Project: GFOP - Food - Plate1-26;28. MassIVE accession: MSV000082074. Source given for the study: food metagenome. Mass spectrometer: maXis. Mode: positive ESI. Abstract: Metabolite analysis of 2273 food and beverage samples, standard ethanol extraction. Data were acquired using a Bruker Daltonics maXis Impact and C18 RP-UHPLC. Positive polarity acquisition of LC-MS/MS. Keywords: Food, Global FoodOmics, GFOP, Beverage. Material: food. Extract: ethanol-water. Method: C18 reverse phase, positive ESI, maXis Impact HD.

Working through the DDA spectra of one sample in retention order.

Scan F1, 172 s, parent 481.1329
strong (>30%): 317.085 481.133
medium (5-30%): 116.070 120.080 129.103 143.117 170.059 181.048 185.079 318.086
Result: Not annotated.

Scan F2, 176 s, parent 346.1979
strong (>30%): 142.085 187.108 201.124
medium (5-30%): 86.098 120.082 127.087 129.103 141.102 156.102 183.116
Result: Ion C15H28N3O6+, likely [M+H]+ of C15H27N3O6; structure open. Confidence 0.95.
Assigned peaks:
- m/z 86.098 C5H12N+
- m/z 120.082 C8H10N+
- m/z 127.087 C6H11N2O+
- m/z 129.103 C6H13N2O+
- m/z 141.102 C7H13N2O+
- m/z 142.085 C7H12NO2+
- m/z 156.102 C8H14NO2+
- m/z 183.116 C14H15+
- m/z 187.108 C8H15N2O3+
- m/z 201.124 C9H17N2O3+

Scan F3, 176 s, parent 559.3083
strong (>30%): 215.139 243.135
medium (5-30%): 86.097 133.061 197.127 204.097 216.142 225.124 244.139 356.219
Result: Ion C24H43N6O9+, likely [M+H]+ of C24H42N6O9; structure open. Confidence 0.99.
Assigned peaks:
- m/z 86.097 C5H12N+
- m/z 133.061 C4H9N2O3+
- m/z 197.127 C10H17N2O2+
- m/z 204.097 C7H14N3O4+
- m/z 215.139 C10H19N2O3+
- m/z 225.124 C11H17N2O3+

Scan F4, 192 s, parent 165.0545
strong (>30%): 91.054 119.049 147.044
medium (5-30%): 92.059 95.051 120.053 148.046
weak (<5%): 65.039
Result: Ion formula C9H9O3+; adduct and structure open. Confidence 1.00.
Assigned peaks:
- m/z 65.039 C5H5+
- m/z 91.054 C7H7+ loss of C2H2O3
- m/z 95.051 C6H7O+ loss of C3H2O2
- m/z 119.049 C8H7O+ loss of CH2O2
- m/z 147.044 C9H7O2+ loss of H2O

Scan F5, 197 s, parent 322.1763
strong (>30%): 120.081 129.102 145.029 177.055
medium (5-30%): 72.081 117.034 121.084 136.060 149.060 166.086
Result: Ion C16H24N3O4+, likely [M+H]+ of C16H23N3O4; structure open. Confidence 0.96.
Assigned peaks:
- m/z 72.081 C4H10N+
- m/z 117.034 C8H5O+
- m/z 120.081 C8H10N+
- m/z 129.102 C6H13N2O+
- m/z 136.060 C4H10NO4+
- m/z 145.029 C9H5O2+
- m/z 149.060 C9H9O2+
- m/z 166.086 C9H12NO2+
- m/z 177.055 C10H9O3+

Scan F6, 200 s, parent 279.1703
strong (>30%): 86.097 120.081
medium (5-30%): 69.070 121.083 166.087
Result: H-Leu-Phe-OH, C15H22N2O3, [M+H]+, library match (level 2). SMILES CC(C)CC(N)C(=O)NC(Cc1ccccc1)C(=O)O A positional isomer or stereoisomer could give the same spectrum.
Assigned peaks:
- m/z 69.070 C5H9+
- m/z 86.097 C5H12N+
- m/z 120.081 C8H10N+
- m/z 166.087 C9H12NO2+

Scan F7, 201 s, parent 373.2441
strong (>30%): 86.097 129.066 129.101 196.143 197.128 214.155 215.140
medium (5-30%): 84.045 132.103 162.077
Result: Ion C17H33N4O5+, likely [M+H]+ of C17H32N4O5; structure open. Confidence 0.96.
Assigned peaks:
- m/z 84.045 C4H6NO+
- m/z 86.097 C5H12N+
- m/z 129.066 C5H9N2O2+
- m/z 129.101 C6H13N2O+
- m/z 132.103 C6H14NO2+
- m/z 162.077 C6H12NO4+
- m/z 196.143 C10H18N3O+
- m/z 197.128 C10H17N2O2+
- m/z 214.155 C10H20N3O2+
- m/z 215.140 C10H19N2O3+

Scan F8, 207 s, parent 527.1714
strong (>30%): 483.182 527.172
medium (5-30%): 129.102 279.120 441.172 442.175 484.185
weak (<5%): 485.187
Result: Ion C22H32NaO13+, likely [M+Na]+ of C22H32O13; structure open. Confidence 0.97.
Assigned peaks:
- m/z 441.172 C19H30NaO10+ loss of C3H2O3
- m/z 483.182 C21H32NaO11+ loss of CO2
- m/z 527.172 C22H32NaO13+ (precursor)

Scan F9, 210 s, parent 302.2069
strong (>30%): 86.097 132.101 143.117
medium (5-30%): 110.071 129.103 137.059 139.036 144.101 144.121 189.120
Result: Ion C14H28N3O4+, likely [M+H]+ of C14H27N3O4; structure open. Confidence 0.95.
Assigned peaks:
- m/z 86.097 C5H12N+
- m/z 110.071 C5H8N3+
- m/z 129.103 C6H13N2O+
- m/z 132.101 C6H14NO2+
- m/z 137.059 C8H9O2+
- m/z 143.117 C7H15N2O+
- m/z 144.101 C7H14NO2+

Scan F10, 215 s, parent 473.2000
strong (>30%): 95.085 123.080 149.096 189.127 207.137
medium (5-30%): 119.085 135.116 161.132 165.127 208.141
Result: Ion formula C22H33O11+; adduct and structure open. Confidence 0.99.
Assigned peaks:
- m/z 95.085 C7H11+
- m/z 119.085 C9H11+
- m/z 123.080 C8H11O+
- m/z 135.116 C10H15+
- m/z 149.096 C10H13O+
- m/z 161.132 C12H17+
- m/z 165.127 C11H17O+
- m/z 189.127 C13H17O+
- m/z 207.137 C13H19O2+

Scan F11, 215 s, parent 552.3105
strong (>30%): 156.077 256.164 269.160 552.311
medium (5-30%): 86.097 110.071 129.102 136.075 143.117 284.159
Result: Ion formula C25H42N7O7+; adduct and structure open. Confidence 0.99.
Assigned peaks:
- m/z 86.097 C5H12N+
- m/z 110.071 C5H8N3+
- m/z 129.102 C6H13N2O+
- m/z 136.075 C8H10NO+
- m/z 143.117 C7H15N2O+
- m/z 156.077 C6H10N3O2+
- m/z 256.164 C12H22N3O3+
- m/z 552.311 C25H42N7O7+ (precursor)

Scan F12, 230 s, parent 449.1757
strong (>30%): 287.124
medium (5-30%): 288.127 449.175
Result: Ion C21H30NaO9+, likely [M+Na]+ of C21H30O9; structure open. Confidence 0.93.
Assigned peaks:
- m/z 287.124 C15H20NaO4+
- m/z 449.175 C21H30NaO9+ (precursor)

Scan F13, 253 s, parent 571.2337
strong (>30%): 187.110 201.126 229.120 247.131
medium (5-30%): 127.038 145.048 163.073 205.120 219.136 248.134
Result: Ion formula C27H39O13+; adduct and structure open. Confidence 1.00.
Assigned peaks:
- m/z 127.038 C6H7O3+
- m/z 145.048 C6H9O4+
- m/z 187.110 C13H15O+
- m/z 201.126 C14H17O+
- m/z 205.120 C13H17O2+
- m/z 219.136 C14H19O2+
- m/z 229.120 C15H17O2+
- m/z 247.131 C15H19O3+

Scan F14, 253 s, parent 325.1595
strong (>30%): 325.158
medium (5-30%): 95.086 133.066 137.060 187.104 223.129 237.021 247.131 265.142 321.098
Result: Not annotated.

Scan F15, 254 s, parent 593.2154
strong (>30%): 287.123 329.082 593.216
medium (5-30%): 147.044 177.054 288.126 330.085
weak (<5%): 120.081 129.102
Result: Ion C27H38NaO13+, likely [M+Na]+ of C27H38O13; structure open. Confidence 0.98.
Assigned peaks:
- m/z 147.044 C9H7O2+
- m/z 287.123 C15H20NaO4+
- m/z 329.082 C12H18NaO9+
- m/z 593.216 C27H38NaO13+ (precursor)

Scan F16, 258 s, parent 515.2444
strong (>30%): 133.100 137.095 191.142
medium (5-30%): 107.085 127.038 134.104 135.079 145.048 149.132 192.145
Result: Ion formula C25H39O11+; adduct and structure open. Confidence 1.00.
Assigned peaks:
- m/z 107.085 C8H11+
- m/z 127.038 C6H7O3+
- m/z 133.100 C10H13+
- m/z 135.079 C9H11O+
- m/z 137.095 C9H13O+
- m/z 145.048 C6H9O4+
- m/z 149.132 C11H17+
- m/z 191.142 C13H19O+

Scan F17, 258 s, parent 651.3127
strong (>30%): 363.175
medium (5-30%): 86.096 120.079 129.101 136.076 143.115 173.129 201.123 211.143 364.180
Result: No annotation.

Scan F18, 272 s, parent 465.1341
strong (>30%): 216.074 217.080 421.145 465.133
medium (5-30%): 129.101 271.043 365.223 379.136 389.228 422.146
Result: Ion C20H26NaO11+, likely [M+Na]+ of C20H26O11; structure open. Confidence 0.92.
Assigned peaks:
- m/z 379.136 C17H24NaO8+ loss of C3H2O3
- m/z 421.145 C19H26NaO9+ loss of CO2
- m/z 465.133 C20H26NaO11+ (precursor)
Chance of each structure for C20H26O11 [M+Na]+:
- CC=Cc1cc(OC)c(OC2OC(COC(=O)CC(=O)O)C(O)C(O)C2O)c(OC)c1 (in silico), p=0.18
- other, p=0.82

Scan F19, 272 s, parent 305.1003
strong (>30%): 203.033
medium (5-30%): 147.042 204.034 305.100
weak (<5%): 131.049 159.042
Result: Oxypeucedanin, C16H16O6, [M+H]+, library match (level 2). SMILES c12ccoc1cc1oc(=O)ccc1c2OCC(O)C(C)(C)O.
Assigned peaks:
- m/z 131.049 C9H7O+
- m/z 203.033 C11H7O4+ (*Oc1c2ccoc2cc2oc(=O)ccc12)
- m/z 305.100 C16H17O6+ (precursor)

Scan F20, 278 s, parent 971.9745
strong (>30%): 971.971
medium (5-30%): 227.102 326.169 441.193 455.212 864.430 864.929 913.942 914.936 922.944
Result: No confident match or formula.
